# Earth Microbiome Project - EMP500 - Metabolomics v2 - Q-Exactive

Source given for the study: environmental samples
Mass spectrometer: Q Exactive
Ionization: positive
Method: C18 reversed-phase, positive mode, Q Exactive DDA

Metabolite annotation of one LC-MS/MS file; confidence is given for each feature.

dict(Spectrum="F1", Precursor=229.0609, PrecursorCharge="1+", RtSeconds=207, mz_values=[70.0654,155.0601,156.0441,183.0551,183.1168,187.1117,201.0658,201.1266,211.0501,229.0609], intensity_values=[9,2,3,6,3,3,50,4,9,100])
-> C12H9N2O3+; most likely C12H8N2O3 as [M+H]+. No structure assigned. Estimated probability 0.90.
Peak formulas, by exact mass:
229.0609 = C12H9N2O3+ precursor
211.0501 = C12H7N2O2+
201.0658 = C11H9N2O2+
183.0551 = C11H7N2O+
156.0441 = C10H6NO+
155.0601 = C10H7N2+
Structure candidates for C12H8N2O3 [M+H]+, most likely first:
1-hydroxy-9H-pyrido[3,4-b]indole-3-carboxylic acid, O=C(O)c1cc2c([nH]c3ccccc32)c(O)n1: 0.15
4-oxo-1,5-dihydropyrido[3,2-b]indole-2-carboxylic acid, O=C(O)c1cc(=O)c2[nH]c3ccccc3c2[nH]1: 0.03
not listed: 0.82

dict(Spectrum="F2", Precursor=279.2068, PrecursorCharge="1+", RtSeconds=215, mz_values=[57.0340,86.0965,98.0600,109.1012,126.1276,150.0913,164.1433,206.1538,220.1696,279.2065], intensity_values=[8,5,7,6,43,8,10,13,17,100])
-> Tentative composition C16H27N2O2+. Estimated probability 0.67.
Peak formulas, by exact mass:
279.2065 = C16H27N2O2+ precursor
220.1696 = C14H22NO+
206.1538 = C13H20NO+
164.1433 = C11H18N+
150.0913 = C9H12NO+
126.1276 = C8H16N+
109.1012 = C8H13+
98.0600 = C5H8NO+
86.0965 = C5H12N+
57.0340 = C3H5O+

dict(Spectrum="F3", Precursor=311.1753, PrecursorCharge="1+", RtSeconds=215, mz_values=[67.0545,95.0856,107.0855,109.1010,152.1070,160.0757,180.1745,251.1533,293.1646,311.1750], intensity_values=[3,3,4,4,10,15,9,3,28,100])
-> C19H23N2O2+; most likely C19H22N2O2 as [M+H]+. No structure assigned. Estimated probability 0.82.
Peak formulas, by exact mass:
311.1750 = C19H23N2O2+ precursor
293.1646 = C19H21N2O+
251.1533 = C17H19N2+
160.0757 = C10H10NO+
152.1070 = C9H14NO+
109.1010 = C8H13+
107.0855 = C8H11+
95.0856 = C7H11+
67.0545 = C5H7+
Structure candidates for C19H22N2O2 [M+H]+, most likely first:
CCC12CCCN3CCC4(C(=O)c5ccccc5N4C(=O)C1)C32: 0.12
CC(=O)C1CC2CC3C4=Nc5ccccc5C4(O)CCN(C2)C13: 0.11
CCC1CC2CC3C4=Nc5ccccc5C4(O)CCN(C2=O)C13 (in silico): 0.08
not listed: 0.69

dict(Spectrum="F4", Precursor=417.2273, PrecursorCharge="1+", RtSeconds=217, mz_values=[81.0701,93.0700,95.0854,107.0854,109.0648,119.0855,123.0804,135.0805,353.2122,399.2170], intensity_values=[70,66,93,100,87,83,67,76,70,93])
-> Composition C24H33O6+; not identified further. Estimated probability 1.00.
Peak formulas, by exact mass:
399.2170 = C24H31O5+
353.2122 = C23H29O3+
135.0805 = C9H11O+
123.0804 = C8H11O+
119.0855 = C9H11+
109.0648 = C7H9O+
107.0854 = C8H11+
95.0854 = C7H11+
93.0700 = C7H9+
81.0701 = C6H9+

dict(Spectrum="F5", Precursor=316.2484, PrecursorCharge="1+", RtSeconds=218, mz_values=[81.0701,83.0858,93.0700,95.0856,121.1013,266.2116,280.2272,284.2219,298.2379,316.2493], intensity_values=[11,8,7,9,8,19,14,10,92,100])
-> Composition C17H34NO4+; not identified further. Estimated probability 1.00.
Peak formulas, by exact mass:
316.2493 = C17H34NO4+ precursor
298.2379 = C17H32NO3+
284.2219 = C16H30NO3+
280.2272 = C17H30NO2+
266.2116 = C16H28NO2+
95.0856 = C7H11+
93.0700 = C7H9+
83.0858 = C6H11+
81.0701 = C6H9+

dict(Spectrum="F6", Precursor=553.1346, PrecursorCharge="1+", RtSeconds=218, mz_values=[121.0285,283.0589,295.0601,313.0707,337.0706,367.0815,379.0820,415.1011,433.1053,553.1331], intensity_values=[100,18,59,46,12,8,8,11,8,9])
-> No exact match. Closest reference: Vitexin 2''-O-p-coumarate, O=C(C=Cc1ccc(O)cc1)OC1C(c2c(O)cc(O)c3c(=O)cc(-c4ccc(O)cc4)oc23)OC(CO)C(O)C1O ([M+H]+ 579.1497), shifted by -26.0157 (-C2H2). (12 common, 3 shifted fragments) Likely C28H24O12, observed as [M+H]+. Treat the relationship as a lead only.
Peak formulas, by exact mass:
553.1331 = C28H25O12+ precursor
415.1011 = C21H19O9+
379.0820 = C21H15O7+
367.0815 = C20H15O7+
337.0706 = C19H13O6+
313.0707 = C17H13O6+
295.0601 = C17H11O5+
121.0285 = C7H5O2+

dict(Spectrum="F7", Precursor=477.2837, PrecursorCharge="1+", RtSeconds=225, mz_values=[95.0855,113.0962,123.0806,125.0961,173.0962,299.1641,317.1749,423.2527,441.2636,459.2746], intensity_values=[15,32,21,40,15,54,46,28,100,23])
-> Tentative composition C27H41O7+. Estimated probability 0.55.
Peak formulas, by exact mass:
459.2746 = C27H39O6+
441.2636 = C27H37O5+
423.2527 = C27H35O4+
317.1749 = C19H25O4+
299.1641 = C19H23O3+
173.0962 = C12H13O+
125.0961 = C8H13O+
123.0806 = C8H11O+
113.0962 = C7H13O+
95.0855 = C7H11+
Structure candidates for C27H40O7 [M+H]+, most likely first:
lucidenic acid C, CC(CCC(=O)O)C1CC(=O)C2(C)C3=C(C(=O)C(O)C12C)C1(C)CCC(O)C(C)(C)C1CC3O: 0.15
20-hydroxylucidenic acid N, CC(O)(CCC(=O)O)C1CC(=O)C2(C)C3=C(C(=O)CC12C)C1(C)CCC(O)C(C)(C)C1CC3O: 0.09
Lucidenic acid G, CC(CCC(=O)O)C1CC(O)C2(C)C3=C(C(=O)CC12C)C1(C)CCC(=O)C(C)(CO)C1CC3O: 0.04
not listed: 0.72

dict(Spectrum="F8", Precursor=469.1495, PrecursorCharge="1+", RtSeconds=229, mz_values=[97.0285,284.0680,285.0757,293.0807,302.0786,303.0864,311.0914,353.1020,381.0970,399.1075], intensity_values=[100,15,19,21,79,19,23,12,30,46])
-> Tentative composition C25H25O9+. Estimated probability 0.77.
Peak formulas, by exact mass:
399.1075 = C21H19O8+
381.0970 = C21H17O7+
353.1020 = C20H17O6+
311.0914 = C18H15O5+
303.0864 = C16H15O6+
302.0786 = C16H14O6+•
293.0807 = C18H13O4+
285.0757 = C16H13O5+
284.0680 = C16H12O5+•
97.0285 = C5H5O2+

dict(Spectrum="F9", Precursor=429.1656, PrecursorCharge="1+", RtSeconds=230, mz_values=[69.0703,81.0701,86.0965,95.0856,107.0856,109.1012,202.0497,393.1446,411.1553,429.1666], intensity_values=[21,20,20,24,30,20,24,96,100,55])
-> Tentative composition C22H25N2O7+. Estimated probability 0.77.
Peak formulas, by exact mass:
429.1666 = C22H25N2O7+ precursor
411.1553 = C22H23N2O6+
393.1446 = C22H21N2O5+
202.0497 = C11H8NO3+
109.1012 = C8H13+
107.0856 = C8H11+
95.0856 = C7H11+
86.0965 = C5H12N+
81.0701 = C6H9+
69.0703 = C5H9+

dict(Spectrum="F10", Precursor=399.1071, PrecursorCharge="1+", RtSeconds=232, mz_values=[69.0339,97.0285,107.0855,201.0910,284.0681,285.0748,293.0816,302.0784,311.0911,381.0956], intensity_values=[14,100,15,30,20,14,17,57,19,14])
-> Composition C21H19O8+; not identified further. Estimated probability 0.92.
Peak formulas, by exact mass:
311.0911 = C18H15O5+
302.0784 = C16H14O6+•
293.0816 = C18H13O4+
285.0748 = C16H13O5+
284.0681 = C16H12O5+•
201.0910 = C13H13O2+
107.0855 = C8H11+
97.0285 = C5H5O2+
69.0339 = C4H5O+

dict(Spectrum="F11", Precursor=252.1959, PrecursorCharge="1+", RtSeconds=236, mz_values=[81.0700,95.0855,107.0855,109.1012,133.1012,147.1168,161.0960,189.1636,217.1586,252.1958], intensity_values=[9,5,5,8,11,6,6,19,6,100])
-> Composition C15H26NO2+; not identified further. Estimated probability 1.00.
Peak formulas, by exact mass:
252.1958 = C15H26NO2+ precursor
217.1586 = C15H21O+
189.1636 = C14H21+
109.1012 = C8H13+
107.0855 = C8H11+
95.0855 = C7H11+
81.0700 = C6H9+

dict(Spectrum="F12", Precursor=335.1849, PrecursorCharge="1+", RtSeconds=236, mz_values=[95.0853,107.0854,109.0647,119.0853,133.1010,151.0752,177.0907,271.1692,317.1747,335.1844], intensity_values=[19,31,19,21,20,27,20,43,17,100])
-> Composition C19H27O5+; not identified further. Estimated probability 0.97.
Peak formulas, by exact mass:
335.1844 = C19H27O5+ precursor
317.1747 = C19H25O4+
271.1692 = C18H23O2+
177.0907 = C11H13O2+
151.0752 = C9H11O2+
119.0853 = C9H11+
109.0647 = C7H9O+
107.0854 = C8H11+
95.0853 = C7H11+

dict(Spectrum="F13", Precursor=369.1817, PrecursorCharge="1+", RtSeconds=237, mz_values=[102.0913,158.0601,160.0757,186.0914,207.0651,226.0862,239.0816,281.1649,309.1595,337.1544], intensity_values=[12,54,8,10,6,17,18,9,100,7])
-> C21H25N2O4+; most likely C21H24N2O4 as [M+H]+. No structure assigned. Estimated probability 0.97.
Peak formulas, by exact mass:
337.1544 = C20H21N2O3+
309.1595 = C19H21N2O2+
281.1649 = C18H21N2O+
239.0816 = C14H11N2O2+
226.0862 = C14H12NO2+
207.0651 = C11H11O4+
186.0914 = C12H12NO+
160.0757 = C10H10NO+
158.0601 = C10H8NO+
102.0913 = C5H12NO+
Structure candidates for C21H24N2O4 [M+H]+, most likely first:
CCC1CC2CC3(C(=O)OC)C4=Nc5ccccc5C4(O)CCN(C2=O)C13: 0.41
not listed: 0.59

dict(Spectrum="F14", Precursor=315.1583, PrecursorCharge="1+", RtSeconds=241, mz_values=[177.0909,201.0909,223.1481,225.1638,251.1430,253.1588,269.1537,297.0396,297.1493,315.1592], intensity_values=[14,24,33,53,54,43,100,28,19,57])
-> Composition C19H23O4+; not identified further. Estimated probability 0.98.
Peak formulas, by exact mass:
315.1592 = C19H23O4+ precursor
297.1493 = C19H21O3+
269.1537 = C18H21O2+
253.1588 = C18H21O+
251.1430 = C18H19O+
225.1638 = C17H21+
223.1481 = C17H19+
201.0909 = C13H13O2+
177.0909 = C11H13O2+

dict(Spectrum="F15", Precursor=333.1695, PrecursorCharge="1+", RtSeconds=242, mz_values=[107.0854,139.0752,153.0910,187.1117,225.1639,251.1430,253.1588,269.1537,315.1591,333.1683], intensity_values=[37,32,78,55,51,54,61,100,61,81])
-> Composition C19H25O5+; not identified further. Estimated probability 1.00.
Peak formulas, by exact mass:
333.1683 = C19H25O5+ precursor
315.1591 = C19H23O4+
269.1537 = C18H21O2+
253.1588 = C18H21O+
251.1430 = C18H19O+
225.1639 = C17H21+
187.1117 = C13H15O+
153.0910 = C9H13O2+
139.0752 = C8H11O2+
107.0854 = C8H11+

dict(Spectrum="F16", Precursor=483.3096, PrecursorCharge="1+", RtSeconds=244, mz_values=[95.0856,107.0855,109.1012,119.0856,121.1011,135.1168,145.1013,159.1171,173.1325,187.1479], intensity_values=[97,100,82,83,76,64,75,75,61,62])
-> Composition C30H43O5+; not identified further. Estimated probability 0.99.
Peak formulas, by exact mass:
187.1479 = C14H19+
119.0856 = C9H11+
109.1012 = C8H13+
107.0855 = C8H11+
95.0856 = C7H11+

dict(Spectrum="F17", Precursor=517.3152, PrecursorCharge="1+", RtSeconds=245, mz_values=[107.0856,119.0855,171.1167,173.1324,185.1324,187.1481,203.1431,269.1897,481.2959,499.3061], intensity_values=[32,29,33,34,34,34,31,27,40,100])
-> C30H45O7+; most likely C30H44O7 as [M+H]+. No structure assigned. Estimated probability 0.82.
Peak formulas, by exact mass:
499.3061 = C30H43O6+
481.2959 = C30H41O5+
269.1897 = C19H25O+
203.1431 = C14H19O+
187.1481 = C14H19+
185.1324 = C14H17+
171.1167 = C13H15+
119.0855 = C9H11+
107.0856 = C8H11+

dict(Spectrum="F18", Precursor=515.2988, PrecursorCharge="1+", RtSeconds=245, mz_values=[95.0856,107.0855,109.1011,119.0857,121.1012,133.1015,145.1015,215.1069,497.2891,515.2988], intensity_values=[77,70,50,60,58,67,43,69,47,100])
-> Composition C30H43O7+; not identified further. Estimated probability 1.00.
Peak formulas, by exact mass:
515.2988 = C30H43O7+ precursor
497.2891 = C30H41O6+
215.1069 = C14H15O2+
119.0857 = C9H11+
109.1011 = C8H13+
107.0855 = C8H11+
95.0856 = C7H11+

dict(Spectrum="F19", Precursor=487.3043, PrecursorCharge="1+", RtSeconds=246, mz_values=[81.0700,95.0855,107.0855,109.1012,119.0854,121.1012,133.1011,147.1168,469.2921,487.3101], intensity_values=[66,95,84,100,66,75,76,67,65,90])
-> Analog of Alisol C monoacetate (CC(=O)OC(CC(C)C1=C2CC(O)C3C4(C)CCC(=O)C(C)(C)C4CCC3(C)C2(C)CC1=O)C1OC1(C)C); mass difference -42.0470, -C3H6. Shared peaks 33, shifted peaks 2. Likely C29H42O6, observed as [M+H]+. Treat the relationship as a lead only.
Peak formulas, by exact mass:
487.3101 = C29H43O6+ precursor
119.0854 = C9H11+
109.1012 = C8H13+
107.0855 = C8H11+
95.0855 = C7H11+
81.0700 = C6H9+

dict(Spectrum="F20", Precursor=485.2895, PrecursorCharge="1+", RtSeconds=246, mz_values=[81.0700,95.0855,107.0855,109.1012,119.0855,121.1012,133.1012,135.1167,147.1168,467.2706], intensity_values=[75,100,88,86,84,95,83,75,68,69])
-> Composition C29H41O6+; not identified further. Estimated probability 0.98.
Peak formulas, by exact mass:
119.0855 = C9H11+
109.1012 = C8H13+
107.0855 = C8H11+
95.0855 = C7H11+
81.0700 = C6H9+

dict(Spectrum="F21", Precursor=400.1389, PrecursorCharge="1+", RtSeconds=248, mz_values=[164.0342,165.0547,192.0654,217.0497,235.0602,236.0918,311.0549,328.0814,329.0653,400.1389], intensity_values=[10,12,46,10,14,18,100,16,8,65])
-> Composition C21H22NO7+; not identified further. Estimated probability 0.99.
Peak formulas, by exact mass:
400.1389 = C21H22NO7+ precursor
329.0653 = C17H13O7+
328.0814 = C17H14NO6+
311.0549 = C17H11O6+
236.0918 = C12H14NO4+
235.0602 = C12H11O5+
217.0497 = C12H9O4+
192.0654 = C10H10NO3+
165.0547 = C9H9O3+
164.0342 = C8H6NO3+

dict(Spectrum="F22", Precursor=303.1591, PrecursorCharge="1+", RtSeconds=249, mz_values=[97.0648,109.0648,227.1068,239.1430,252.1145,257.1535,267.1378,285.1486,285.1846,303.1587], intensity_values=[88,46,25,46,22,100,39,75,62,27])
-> Composition C18H23O4+; not identified further. Estimated probability 1.00.
Peak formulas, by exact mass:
303.1587 = C18H23O4+ precursor
285.1486 = C18H21O3+
267.1378 = C18H19O2+
257.1535 = C17H21O2+
252.1145 = C17H16O2+•
239.1430 = C17H19O+
227.1068 = C15H15O2+
109.0648 = C7H9O+
97.0648 = C6H9O+

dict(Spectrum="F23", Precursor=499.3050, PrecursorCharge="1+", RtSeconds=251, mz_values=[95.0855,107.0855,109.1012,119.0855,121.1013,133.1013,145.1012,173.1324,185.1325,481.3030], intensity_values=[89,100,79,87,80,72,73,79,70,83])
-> Composition C30H43O6+; not identified further. Estimated probability 1.00.
Peak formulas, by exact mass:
185.1325 = C14H17+
119.0855 = C9H11+
109.1012 = C8H13+
107.0855 = C8H11+
95.0855 = C7H11+

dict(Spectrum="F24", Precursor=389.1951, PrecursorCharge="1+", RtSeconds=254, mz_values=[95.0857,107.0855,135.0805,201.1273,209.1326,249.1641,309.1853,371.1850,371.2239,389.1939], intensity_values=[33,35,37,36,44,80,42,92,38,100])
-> Tentative composition C22H29O6+. Estimated probability 0.84.
Peak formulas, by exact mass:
389.1939 = C22H29O6+ precursor
371.1850 = C22H27O5+
309.1853 = C21H25O2+
249.1641 = C19H21+
209.1326 = C16H17+
201.1273 = C14H17O+
135.0805 = C9H11O+
107.0855 = C8H11+
95.0857 = C7H11+

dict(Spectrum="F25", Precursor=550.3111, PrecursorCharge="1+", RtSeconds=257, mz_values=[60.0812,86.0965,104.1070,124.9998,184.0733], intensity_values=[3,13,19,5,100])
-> Composition C26H49NO9P+; not identified further. Class: Glycerophospholipids. Estimated probability 0.93.
Peak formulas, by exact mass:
184.0733 = C5H15NO4P+
124.9998 = C2H6O4P+
104.1070 = C5H14NO+
86.0965 = C5H12N+

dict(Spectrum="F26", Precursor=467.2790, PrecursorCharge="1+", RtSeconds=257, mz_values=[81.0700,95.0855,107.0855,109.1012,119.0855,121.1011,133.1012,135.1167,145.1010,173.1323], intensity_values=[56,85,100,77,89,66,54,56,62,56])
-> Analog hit: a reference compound | C#CCOC(=O)C1(C)CCC2(C)CCC3(C)C(=C2C1)CC(=O)C1C2(C)CCC(OC(C)=O)C(C)(C)C2CCC13C | [M+H]+ | delta -84.0939 | -C6H12. (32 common, 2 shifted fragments) So [M+H]+ of C29H38O5. The link is tentative.
Peak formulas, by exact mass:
119.0855 = C9H11+
109.1012 = C8H13+
107.0855 = C8H11+
95.0855 = C7H11+
81.0700 = C6H9+

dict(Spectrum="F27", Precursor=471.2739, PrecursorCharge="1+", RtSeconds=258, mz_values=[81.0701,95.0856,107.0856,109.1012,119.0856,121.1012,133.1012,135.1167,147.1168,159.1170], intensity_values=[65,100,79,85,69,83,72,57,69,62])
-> Composition C28H39O6+; not identified further. Estimated probability 0.99.
Peak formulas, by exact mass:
119.0856 = C9H11+
109.1012 = C8H13+
107.0856 = C8H11+
95.0856 = C7H11+
81.0701 = C6H9+

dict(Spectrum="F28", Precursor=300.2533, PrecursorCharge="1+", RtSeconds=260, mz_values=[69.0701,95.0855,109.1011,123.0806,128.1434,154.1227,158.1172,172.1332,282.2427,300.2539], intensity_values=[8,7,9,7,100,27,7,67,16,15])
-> C17H34NO3+; most likely C17H33NO3 as [M+H]+. No structure assigned. Estimated probability 0.82.
Peak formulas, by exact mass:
300.2539 = C17H34NO3+ precursor
282.2427 = C17H32NO2+
172.1332 = C9H18NO2+
158.1172 = C8H16NO2+
154.1227 = C9H16NO+
128.1434 = C8H18N+
123.0806 = C8H11O+
109.1011 = C8H13+
95.0855 = C7H11+
69.0701 = C5H9+

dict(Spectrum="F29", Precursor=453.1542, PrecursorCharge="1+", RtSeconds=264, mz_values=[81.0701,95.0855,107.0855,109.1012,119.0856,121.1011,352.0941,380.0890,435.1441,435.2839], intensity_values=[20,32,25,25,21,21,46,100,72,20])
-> Tentative composition C25H25O8+. Estimated probability 0.55.
Peak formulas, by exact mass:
435.1441 = C25H23O7+
380.0890 = C21H16O7+•
352.0941 = C20H16O6+•
119.0856 = C9H11+
109.1012 = C8H13+
107.0855 = C8H11+
95.0855 = C7H11+
81.0701 = C6H9+

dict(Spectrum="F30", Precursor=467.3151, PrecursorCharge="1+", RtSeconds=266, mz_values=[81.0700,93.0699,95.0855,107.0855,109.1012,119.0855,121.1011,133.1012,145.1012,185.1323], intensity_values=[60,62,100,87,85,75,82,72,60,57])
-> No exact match. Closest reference: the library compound, CC1(C(=O)O)CCC2(C)CCC3(C)C(=C2C1)CC(=O)C1C2(C)CCC(=O)C(C)(C)C2CCC13C ([M+H]+ 469.3312), shifted by -2.0157 (-H2). 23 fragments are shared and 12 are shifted. That gives C30H42O4 ([M+H]+). Probably two fewer hydrogens (one more ring or double bond); the site is not known. The link is tentative.
Peak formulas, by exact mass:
185.1323 = C14H17+
119.0855 = C9H11+
109.1012 = C8H13+
107.0855 = C8H11+
95.0855 = C7H11+
93.0699 = C7H9+
81.0700 = C6H9+

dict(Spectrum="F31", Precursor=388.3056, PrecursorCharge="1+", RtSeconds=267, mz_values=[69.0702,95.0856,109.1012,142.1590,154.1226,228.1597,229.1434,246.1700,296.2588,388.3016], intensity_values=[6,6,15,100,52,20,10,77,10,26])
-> C21H42NO5+; most likely C21H41NO5 as [M+H]+. No structure assigned. Estimated probability 0.76.
Peak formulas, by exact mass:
388.3016 = C21H42NO5+ precursor
296.2588 = C18H34NO2+
246.1700 = C12H24NO4+
229.1434 = C12H21O4+
228.1597 = C12H22NO3+
154.1226 = C9H16NO+
142.1590 = C9H20N+
109.1012 = C8H13+
95.0856 = C7H11+
69.0702 = C5H9+

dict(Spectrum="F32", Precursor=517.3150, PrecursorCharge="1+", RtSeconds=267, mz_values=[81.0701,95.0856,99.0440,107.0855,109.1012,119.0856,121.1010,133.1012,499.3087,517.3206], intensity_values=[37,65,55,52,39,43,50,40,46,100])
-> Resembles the [M+H]+ spectrum of carbenoxolone (CC1(C(=O)O)CCC2(C)CCC3(C)C(=CC(=O)C4C5(C)CCC(OC(=O)CCC(=O)O)C(C)(C)C5CCC43C)C2C1, m/z 571.3629); the precursor differs by -C4H6. 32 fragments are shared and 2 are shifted. Formula C30H44O7, [M+H]+. The scaffold is a hypothesis.
Peak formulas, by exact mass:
517.3206 = C30H45O7+ precursor
119.0856 = C9H11+
109.1012 = C8H13+
107.0855 = C8H11+
95.0856 = C7H11+
81.0701 = C6H9+

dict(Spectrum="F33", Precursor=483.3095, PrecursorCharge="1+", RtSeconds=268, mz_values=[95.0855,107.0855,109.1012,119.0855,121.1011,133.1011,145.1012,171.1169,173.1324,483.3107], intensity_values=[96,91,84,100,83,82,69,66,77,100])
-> Composition C30H43O5+; not identified further. Estimated probability 0.99.
Peak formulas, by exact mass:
483.3107 = C30H43O5+ precursor
171.1169 = C13H15+
119.0855 = C9H11+
109.1012 = C8H13+
107.0855 = C8H11+
95.0855 = C7H11+

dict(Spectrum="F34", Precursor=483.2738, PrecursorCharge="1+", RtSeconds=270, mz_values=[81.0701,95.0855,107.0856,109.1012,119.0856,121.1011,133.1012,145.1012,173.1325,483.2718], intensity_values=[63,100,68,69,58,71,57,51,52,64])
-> Tentative composition C29H39O6+. Estimated probability 0.61.
Peak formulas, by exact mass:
483.2718 = C29H39O6+ precursor
119.0856 = C9H11+
109.1012 = C8H13+
107.0856 = C8H11+
95.0855 = C7H11+
81.0701 = C6H9+

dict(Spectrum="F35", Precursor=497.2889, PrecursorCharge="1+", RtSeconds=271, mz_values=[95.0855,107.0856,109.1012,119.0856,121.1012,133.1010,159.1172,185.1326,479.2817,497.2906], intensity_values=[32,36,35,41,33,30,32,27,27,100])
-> Composition C30H41O6+; not identified further. Estimated probability 1.00.
Peak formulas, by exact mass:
497.2906 = C30H41O6+ precursor
185.1326 = C14H17+
119.0856 = C9H11+
109.1012 = C8H13+
107.0856 = C8H11+
95.0855 = C7H11+

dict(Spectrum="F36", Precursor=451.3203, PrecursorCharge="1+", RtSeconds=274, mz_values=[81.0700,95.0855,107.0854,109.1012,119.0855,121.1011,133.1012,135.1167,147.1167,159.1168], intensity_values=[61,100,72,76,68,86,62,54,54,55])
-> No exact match. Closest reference: a known compound, CC(=CCCC(C)C1CCC2(C)C3=CCC4C(C)(C)C(=O)CCC4(C)C3CCC12C)C(=O)O ([M+H]+ 455.3520), shifted by -4.0313 (-H4). 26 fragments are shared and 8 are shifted. So [M+H]+ of C30H42O3. Probably four fewer hydrogens (two more double bonds or rings); the site is not known. The formula is firmer than the structure.
Peak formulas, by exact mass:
119.0855 = C9H11+
109.1012 = C8H13+
107.0854 = C8H11+
95.0855 = C7H11+
81.0700 = C6H9+

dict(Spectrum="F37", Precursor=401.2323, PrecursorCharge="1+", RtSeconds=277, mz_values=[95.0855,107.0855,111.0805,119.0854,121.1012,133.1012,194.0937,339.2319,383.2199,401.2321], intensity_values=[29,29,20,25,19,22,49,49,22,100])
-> Composition C24H33O5+; not identified further. Estimated probability 0.99.
Peak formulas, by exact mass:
401.2321 = C24H33O5+ precursor
339.2319 = C23H31O2+
194.0937 = C11H14O3+•
119.0854 = C9H11+
111.0805 = C7H11O+
107.0855 = C8H11+
95.0855 = C7H11+

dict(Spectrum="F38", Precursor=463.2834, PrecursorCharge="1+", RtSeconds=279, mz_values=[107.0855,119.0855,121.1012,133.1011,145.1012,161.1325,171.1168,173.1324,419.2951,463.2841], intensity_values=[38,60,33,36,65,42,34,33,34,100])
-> Tentative composition C30H39O4+. Estimated probability 0.71.
Peak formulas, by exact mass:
463.2841 = C30H39O4+ precursor
419.2951 = C29H39O2+
171.1168 = C13H15+
119.0855 = C9H11+
107.0855 = C8H11+
